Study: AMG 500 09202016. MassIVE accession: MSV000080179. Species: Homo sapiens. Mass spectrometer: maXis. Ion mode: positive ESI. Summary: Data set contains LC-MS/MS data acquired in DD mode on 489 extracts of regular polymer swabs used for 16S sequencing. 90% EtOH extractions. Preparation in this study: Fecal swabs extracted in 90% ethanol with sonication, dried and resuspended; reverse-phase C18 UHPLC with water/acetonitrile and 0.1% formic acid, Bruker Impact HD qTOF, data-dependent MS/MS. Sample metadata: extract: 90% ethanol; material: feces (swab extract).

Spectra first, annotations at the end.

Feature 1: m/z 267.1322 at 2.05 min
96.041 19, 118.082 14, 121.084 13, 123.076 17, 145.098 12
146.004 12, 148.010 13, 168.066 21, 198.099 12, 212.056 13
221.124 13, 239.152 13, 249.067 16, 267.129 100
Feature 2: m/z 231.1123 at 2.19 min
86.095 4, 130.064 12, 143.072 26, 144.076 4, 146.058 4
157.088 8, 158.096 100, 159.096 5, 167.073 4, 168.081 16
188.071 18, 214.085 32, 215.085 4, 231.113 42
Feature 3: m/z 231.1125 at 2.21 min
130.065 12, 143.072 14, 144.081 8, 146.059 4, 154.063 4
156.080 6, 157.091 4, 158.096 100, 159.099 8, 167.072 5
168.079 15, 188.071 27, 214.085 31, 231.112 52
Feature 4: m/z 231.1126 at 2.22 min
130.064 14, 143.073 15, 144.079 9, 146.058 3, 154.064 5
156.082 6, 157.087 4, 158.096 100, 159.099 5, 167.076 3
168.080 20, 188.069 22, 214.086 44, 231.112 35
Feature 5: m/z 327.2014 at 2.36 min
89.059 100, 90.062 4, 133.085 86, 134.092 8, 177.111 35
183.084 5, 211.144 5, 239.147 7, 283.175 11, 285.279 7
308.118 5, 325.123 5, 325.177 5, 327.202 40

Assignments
1 (267.1322): No annotation.
2 (231.1123): Putatively Tetrahydroharman-3-carboxylic acid (C13H14N2O2, [M+H]+): CC1NC(C(=O)O)Cc2c1[nH]c1ccccc21.
Annotated peaks: m/z 130.064 C9H8N+ indolylmethyl (quinolinium); m/z 143.072 C10H9N+•; m/z 158.096 C11H12N+ (C2H3NO2 lost); m/z 168.081 C12H10N+ (CH5NO2 lost); m/z 214.085 C13H12NO2+ (NH3 lost); m/z 231.113 C13H15N2O2+ precursor
3 (231.1125): C13H14N2O2, seen as [M+H]+. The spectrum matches Tetrahydroharman-3-carboxylic acid, C1(C)NC(C(=O)O)Cc2c1[nH]c1ccccc21 (MSI level 2).
Annotated peaks: m/z 130.065 C9H8N+ indolylmethyl (quinolinium); m/z 143.072 C10H9N+•; m/z 146.059 C9H8NO+ (C4H7NO lost); m/z 154.063 C11H8N+ (C2H7NO2 lost); m/z 158.096 C11H12N+ (C2H3NO2 lost); m/z 168.079 C12H10N+ (CH5NO2 lost); m/z 214.085 C13H12NO2+ (NH3 lost); m/z 231.112 C13H15N2O2+ precursor
4 (231.1126): Tetrahydroharman-3-carboxylic acid, C13H14N2O2, [M+H]+, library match (level 2). SMILES CC1NC(C(=O)O)Cc2c1[nH]c1ccccc21.
Annotated peaks: m/z 130.064 C9H8N+ indolylmethyl (quinolinium); m/z 143.073 C10H9N+•; m/z 154.064 C11H8N+ (C2H7NO2 lost); m/z 158.096 C11H12N+ (C2H3NO2 lost); m/z 168.080 C12H10N+ (CH5NO2 lost); m/z 188.069 C11H10NO2+ (C2H5N lost); m/z 214.086 C13H12NO2+ (NH3 lost); m/z 231.112 C13H15N2O2+ precursor
5 (327.2014): heptaethylene glycol, OCCOCCOCCOCCOCCOCCOCCO or a close isomer (C14H30O8, [M+H]+). Class: Organooxygen compounds.
Annotated peaks: m/z 89.059 C4H9O2+; m/z 133.085 C6H13O3+ (C8H18O5 lost); m/z 177.111 C8H17O4+ (C6H14O4 lost); m/z 239.147 C10H23O6+ (C4H8O2 lost); m/z 327.202 C14H31O8+ precursor
Ranked candidates for C14H30O8 [M+H]+: 0.46 heptaethylene glycol, OCCOCCOCCOCCOCCOCCOCCO; 0.54 something else
